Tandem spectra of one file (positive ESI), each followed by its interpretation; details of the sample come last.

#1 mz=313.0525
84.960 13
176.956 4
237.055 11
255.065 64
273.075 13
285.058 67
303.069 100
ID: Not annotated. Eluted at 1.9 min.

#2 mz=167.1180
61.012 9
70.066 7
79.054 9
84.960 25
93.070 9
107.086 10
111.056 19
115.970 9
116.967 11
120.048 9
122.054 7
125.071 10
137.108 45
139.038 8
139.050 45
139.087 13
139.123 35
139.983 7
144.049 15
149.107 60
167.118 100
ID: The ion is C9H15N2O+. (p = 0.91). Eluted at 2.0 min.
Peak assignments: 70.066 = C4H8N+ | 79.054 = C6H7+ | 93.070 = C7H9+ | 107.086 = C8H11+ | 111.056 = C5H7N2O+ | 125.071 = C6H9N2O+ | 137.108 = C8H13N2+ | 139.087 = C7H11N2O+ | 139.123 = C8H15N2+ | 149.107 = C9H13N2+ | 167.118 = C9H15N2O+ precursor

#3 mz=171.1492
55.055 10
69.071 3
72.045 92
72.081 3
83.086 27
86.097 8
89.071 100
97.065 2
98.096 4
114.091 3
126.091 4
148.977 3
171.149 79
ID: C9H19N2O+; most likely C9H18N2O as [M+H]+. No structure assigned. (p = 0.94). Eluted at 2.0 min.
Chance of each structure for C9H18N2O [M+H]+: 3-Cyclohexyl-1,1-dimethylurea, CN(C)C(=O)NC1CCCCC1: 38% | none of these: 62%
Peak assignments: 55.055 = C4H7+ | 72.045 = C3H6NO+ | 83.086 = C6H11+ | 86.097 = C5H12N+ | 89.071 = C3H9N2O+ | 171.149 = C9H19N2O+ precursor

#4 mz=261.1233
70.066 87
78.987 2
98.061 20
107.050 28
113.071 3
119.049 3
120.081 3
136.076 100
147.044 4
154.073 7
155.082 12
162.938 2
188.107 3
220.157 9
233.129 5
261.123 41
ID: [M+H]+ of cyclo(tyrosyl-prolyl) (C14H16N2O3); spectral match. O=C1C(Cc2ccc(O)cc2)N=C(O)C2CCCN12. Class: Organic acids and derivatives / Carboxylic acids and derivatives. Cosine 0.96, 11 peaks. Eluted at 2.0 min.
Peak assignments: 70.066 = C4H8N+ pyrrolinium (proline/pyrrolidine immonium) | 98.061 = C5H8NO+ | 107.050 = C7H7O+ hydroxybenzyl | 113.071 = C5H9N2O+ | 119.049 = C8H7O+ | 136.076 = C8H10NO+ tyrosine immonium | 147.044 = C9H7O2+ | 155.082 = C7H11N2O2+ | 188.107 = C12H14NO+ | 233.129 = C13H17N2O2+ | 261.123 = C14H17N2O3+ precursor

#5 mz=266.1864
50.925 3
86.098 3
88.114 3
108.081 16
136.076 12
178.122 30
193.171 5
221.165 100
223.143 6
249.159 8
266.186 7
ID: Ion formula probably C14H24N3O2+. (p = 0.82). Eluted at 2.0 min.
Peak assignments: 108.081 = C7H10N+ | 136.076 = C8H10NO+ | 178.122 = C11H16NO+ | 193.171 = C12H21N2+ | 221.165 = C13H21N2O+ | 223.143 = C12H19N2O2+ | 266.186 = C14H24N3O2+ precursor

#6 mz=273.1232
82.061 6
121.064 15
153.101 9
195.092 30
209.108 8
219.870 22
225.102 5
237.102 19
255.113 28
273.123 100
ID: C15H17N2O3+; most likely C15H16N2O3 as [M+H]+. No structure assigned. Likely class: Harmala alkaloids. (p = 0.95). Eluted at 2.0 min.
Chance of each structure for C15H16N2O3 [M+H]+: 4-(9H-Pyrido[3,4-b]indol-1-yl)-1,2,4-butanetriol, OCC(O)CC(O)c1nccc2c1[nH]c1ccccc12: 37% | none of these: 63%
Peak assignments: 121.064 = C8H9O+ | 195.092 = C13H11N2+ | 209.108 = C14H13N2+ | 225.102 = C14H13N2O+ | 237.102 = C15H13N2O+ | 255.113 = C15H15N2O2+ | 273.123 = C15H17N2O3+ precursor

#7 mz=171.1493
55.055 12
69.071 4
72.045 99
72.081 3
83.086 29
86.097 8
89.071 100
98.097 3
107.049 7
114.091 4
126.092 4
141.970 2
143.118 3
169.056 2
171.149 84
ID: C9H19N2O+; most likely C9H18N2O as [M+H]+. No structure assigned. (p = 0.94). Eluted at 2.1 min.
Chance of each structure for C9H18N2O [M+H]+: 3-Cyclohexyl-1,1-dimethylurea, CN(C)C(=O)NC1CCCCC1: 38% | none of these: 62%
Peak assignments: 55.055 = C4H7+ | 72.045 = C3H6NO+ | 83.086 = C6H11+ | 86.097 = C5H12N+ | 89.071 = C3H9N2O+ | 126.092 = C7H12NO+ | 171.149 = C9H19N2O+ precursor

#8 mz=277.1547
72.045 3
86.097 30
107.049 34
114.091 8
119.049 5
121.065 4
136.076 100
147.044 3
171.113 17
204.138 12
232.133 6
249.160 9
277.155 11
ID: Level 2: Cyclo(Tyr-Leu) | C15H20N2O3 | [M+H]+ | CC(C)CC1NC(=O)C(Cc2ccc(O)cc2)NC1=O Stereochemistry is not determined. Belongs to Organic acids and derivatives / Carboxylic acids and derivatives. Eluted at 2.1 min.
Peak assignments: 72.045 = C3H6NO+ | 86.097 = C5H12N+ | 107.049 = C7H7O+ | 114.091 = C6H12NO+ | 119.049 = C8H7O+ | 121.065 = C8H9O+ | 136.076 = C8H10NO+ | 147.044 = C9H7O2+ | 171.113 = C8H15N2O2+ | 204.138 = C13H18NO+ | 232.133 = C14H18NO2+ | 249.160 = C14H21N2O2+ | 277.155 = C15H21N2O3+ precursor

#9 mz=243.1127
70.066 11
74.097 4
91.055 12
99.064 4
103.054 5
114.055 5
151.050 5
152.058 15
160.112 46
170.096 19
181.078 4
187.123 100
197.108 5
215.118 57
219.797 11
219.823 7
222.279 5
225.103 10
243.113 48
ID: The ion is C14H15N2O2+. Likely class: Carboxylic acids and derivatives. (p = 1.00). Eluted at 2.1 min.
Peak assignments: 70.066 = C4H8N+ | 91.055 = C7H7+ | 103.054 = C8H7+ | 114.055 = C5H8NO2+ | 151.050 = C7H7N2O2+ | 152.058 = C7H8N2O2+• | 160.112 = C11H14N+ | 170.096 = C12H12N+ | 187.123 = C12H15N2+ | 197.108 = C13H13N2+ | 215.118 = C13H15N2O+ | 225.103 = C14H13N2O+ | 243.113 = C14H15N2O2+ precursor

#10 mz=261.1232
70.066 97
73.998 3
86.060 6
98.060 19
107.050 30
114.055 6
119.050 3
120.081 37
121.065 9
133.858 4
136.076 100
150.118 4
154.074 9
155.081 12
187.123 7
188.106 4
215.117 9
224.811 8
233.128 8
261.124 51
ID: C14H16N2O3, [M+H]+: cyclo(tyrosyl-prolyl) or an isomer (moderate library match). O=C1C(Cc2ccc(O)cc2)N=C(O)C2CCCN12. (Carboxylic acids and derivatives). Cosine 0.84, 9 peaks. Eluted at 2.1 min.
Peak assignments: 70.066 = C4H8N+ | 98.060 = C5H8NO+ | 107.050 = C7H7O+ | 119.050 = C8H7O+ | 136.076 = C8H10NO+ | 155.081 = C7H11N2O2+ | 233.128 = C13H17N2O2+ | 261.124 = C14H17N2O3+ precursor

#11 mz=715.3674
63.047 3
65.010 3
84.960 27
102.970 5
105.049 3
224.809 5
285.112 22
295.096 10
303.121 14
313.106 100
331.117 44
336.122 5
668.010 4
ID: No confident match or formula. Eluted at 2.2 min.

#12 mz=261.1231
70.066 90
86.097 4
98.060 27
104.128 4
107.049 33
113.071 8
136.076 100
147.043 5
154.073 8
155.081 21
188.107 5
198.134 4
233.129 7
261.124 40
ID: C14H16N2O3, seen as [M+H]+. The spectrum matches cyclo(tyrosyl-prolyl), O=C1C(Cc2ccc(O)cc2)N=C(O)C2CCCN12 (MSI level 2). (Carboxylic acids and derivatives). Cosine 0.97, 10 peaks. Eluted at 2.2 min.
Peak assignments: 70.066 = C4H8N+ pyrrolinium (proline/pyrrolidine immonium) | 98.060 = C5H8NO+ | 107.049 = C7H7O+ hydroxybenzyl | 113.071 = C5H9N2O+ | 136.076 = C8H10NO+ tyrosine immonium | 147.043 = C9H7O2+ | 155.081 = C7H11N2O2+ | 188.107 = C12H14NO+ | 233.129 = C13H17N2O2+ | 261.124 = C14H17N2O3+ precursor

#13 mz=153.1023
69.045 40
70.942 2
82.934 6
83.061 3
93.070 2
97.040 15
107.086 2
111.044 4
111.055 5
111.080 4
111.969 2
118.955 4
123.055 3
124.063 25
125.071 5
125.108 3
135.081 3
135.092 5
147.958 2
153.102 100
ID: The ion is C8H13N2O+. (p = 0.99). Eluted at 2.3 min.
Peak assignments: 69.045 = C3H5N2+ | 83.061 = C4H7N2+ | 93.070 = C7H9+ | 97.040 = C4H5N2O+ | 111.055 = C5H7N2O+ | 111.080 = C7H11O+ | 123.055 = C6H7N2O+ | 124.063 = C6H8N2O+• | 125.071 = C6H9N2O+ | 125.108 = C7H13N2+ | 135.092 = C8H11N2+ | 153.102 = C8H13N2O+ precursor

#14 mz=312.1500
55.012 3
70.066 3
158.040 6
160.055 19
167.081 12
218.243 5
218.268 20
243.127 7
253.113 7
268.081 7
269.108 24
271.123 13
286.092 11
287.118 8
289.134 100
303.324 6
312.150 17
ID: Unassigned. Eluted at 2.3 min.

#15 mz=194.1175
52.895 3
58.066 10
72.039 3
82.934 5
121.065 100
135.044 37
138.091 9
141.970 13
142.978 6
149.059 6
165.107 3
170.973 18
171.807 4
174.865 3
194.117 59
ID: The ion is C11H16NO2+. (p = 1.00). Eluted at 2.4 min.
Peak assignments: 58.066 = C3H8N+ | 121.065 = C8H9O+ | 135.044 = C8H7O2+ | 138.091 = C8H12NO+ | 149.059 = C9H9O2+ | 194.117 = C11H16NO2+ precursor

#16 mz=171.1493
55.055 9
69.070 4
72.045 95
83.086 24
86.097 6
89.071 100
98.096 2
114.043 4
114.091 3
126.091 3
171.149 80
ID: C9H19N2O+; most likely C9H18N2O as [M+H]+. No structure assigned. (p = 0.94). Eluted at 2.4 min.
Chance of each structure for C9H18N2O [M+H]+: 3-Cyclohexyl-1,1-dimethylurea, CN(C)C(=O)NC1CCCCC1: 38% | none of these: 62%
Peak assignments: 55.055 = C4H7+ | 72.045 = C3H6NO+ | 83.086 = C6H11+ | 86.097 = C5H12N+ | 89.071 = C3H9N2O+ | 171.149 = C9H19N2O+ precursor

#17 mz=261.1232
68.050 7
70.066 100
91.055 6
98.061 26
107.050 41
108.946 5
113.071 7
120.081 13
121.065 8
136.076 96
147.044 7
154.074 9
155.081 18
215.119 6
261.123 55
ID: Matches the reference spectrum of cyclo(tyrosyl-prolyl). Formula C14H16N2O3, ion [M+H]+, structure O=C1C(Cc2ccc(O)cc2)N=C(O)C2CCCN12. Belongs to Carboxylic acids and derivatives. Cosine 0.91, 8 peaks. Eluted at 2.4 min.
Peak assignments: 70.066 = C4H8N+ pyrrolinium (proline/pyrrolidine immonium) | 98.061 = C5H8NO+ | 107.050 = C7H7O+ hydroxybenzyl | 113.071 = C5H9N2O+ | 136.076 = C8H10NO+ tyrosine immonium | 147.044 = C9H7O2+ | 155.081 = C7H11N2O2+ | 261.123 = C14H17N2O3+ precursor

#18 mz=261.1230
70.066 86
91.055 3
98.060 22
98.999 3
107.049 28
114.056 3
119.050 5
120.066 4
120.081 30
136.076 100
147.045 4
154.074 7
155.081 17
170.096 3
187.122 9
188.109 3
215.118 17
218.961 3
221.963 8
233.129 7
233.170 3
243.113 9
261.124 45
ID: Formula C14H16N2O3, ion [M+H]+. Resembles cyclo(tyrosyl-prolyl) (O=C1C(Cc2ccc(O)cc2)N=C(O)C2CCCN12) but not peak for peak; possibly an isomer. (Organic acids and derivatives / Carboxylic acids and derivatives). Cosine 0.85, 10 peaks. Eluted at 2.5 min.
Peak assignments: 70.066 = C4H8N+ | 98.060 = C5H8NO+ | 107.049 = C7H7O+ | 119.050 = C8H7O+ | 136.076 = C8H10NO+ | 147.045 = C9H7O2+ | 155.081 = C7H11N2O2+ | 233.129 = C13H17N2O2+ | 261.124 = C14H17N2O3+ precursor

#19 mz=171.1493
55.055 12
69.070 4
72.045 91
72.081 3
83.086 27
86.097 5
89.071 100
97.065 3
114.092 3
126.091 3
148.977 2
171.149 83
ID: C9H19N2O+; most likely C9H18N2O as [M+H]+. No structure assigned. (p = 0.94). Eluted at 2.6 min.
Chance of each structure for C9H18N2O [M+H]+: 3-Cyclohexyl-1,1-dimethylurea, CN(C)C(=O)NC1CCCCC1: 38% | none of these: 62%
Peak assignments: 55.055 = C4H7+ | 69.070 = C5H9+ | 72.045 = C3H6NO+ | 83.086 = C6H11+ | 86.097 = C5H12N+ | 89.071 = C3H9N2O+ | 171.149 = C9H19N2O+ precursor

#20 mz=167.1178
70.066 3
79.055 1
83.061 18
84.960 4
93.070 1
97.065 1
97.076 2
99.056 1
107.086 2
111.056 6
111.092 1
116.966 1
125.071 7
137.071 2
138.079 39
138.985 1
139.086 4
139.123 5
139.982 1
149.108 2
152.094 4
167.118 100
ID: C9H15N2O+; most likely C9H14N2O as [M+H]+. No structure assigned. (p = 0.93). Eluted at 2.6 min.
Chance of each structure for C9H14N2O [M+H]+: CCC(C)c1nccnc1OC: 25% | CCC(C)c1cnc(C)c(O)n1 (in silico): 3% | CCC(C)c1ncc(C)[nH]c1=O (in silico): 3% | none of these: 69%
Peak assignments: 70.066 = C4H8N+ | 83.061 = C4H7N2+ | 97.076 = C5H9N2+ | 107.086 = C8H11+ | 111.056 = C5H7N2O+ | 125.071 = C6H9N2O+ | 137.071 = C7H9N2O+ | 138.079 = C7H10N2O+• | 139.086 = C7H11N2O+ | 139.123 = C8H15N2+ | 152.094 = C8H12N2O+• | 167.118 = C9H15N2O+ precursor

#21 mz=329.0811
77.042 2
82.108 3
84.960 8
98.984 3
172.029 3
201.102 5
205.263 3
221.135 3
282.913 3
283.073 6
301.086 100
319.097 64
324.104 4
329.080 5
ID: Unknown. Eluted at 2.6 min.

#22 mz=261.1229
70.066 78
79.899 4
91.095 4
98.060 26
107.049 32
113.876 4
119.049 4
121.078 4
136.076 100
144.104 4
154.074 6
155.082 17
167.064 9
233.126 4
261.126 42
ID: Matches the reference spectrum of cyclo(tyrosyl-prolyl). Formula C14H16N2O3, ion [M+H]+, structure O=C1C(Cc2ccc(O)cc2)N=C(O)C2CCCN12. Regioisomers cannot be ruled out by MS2. Compound class: Organic acids and derivatives > Carboxylic acids and derivatives. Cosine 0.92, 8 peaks. Eluted at 2.6 min.
Peak assignments: 70.066 = C4H8N+ pyrrolinium (proline/pyrrolidine immonium) | 98.060 = C5H8NO+ | 107.049 = C7H7O+ hydroxybenzyl | 119.049 = C8H7O+ | 136.076 = C8H10NO+ tyrosine immonium | 155.082 = C7H11N2O2+ | 261.126 = C14H17N2O3+ precursor

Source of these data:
Organism or sample type: Bacillus subtilis
Instrument: Q Exactive HF
Preparation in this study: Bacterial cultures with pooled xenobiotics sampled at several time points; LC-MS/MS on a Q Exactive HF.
Method: Q Exactive HF
Time: time point 7
Title: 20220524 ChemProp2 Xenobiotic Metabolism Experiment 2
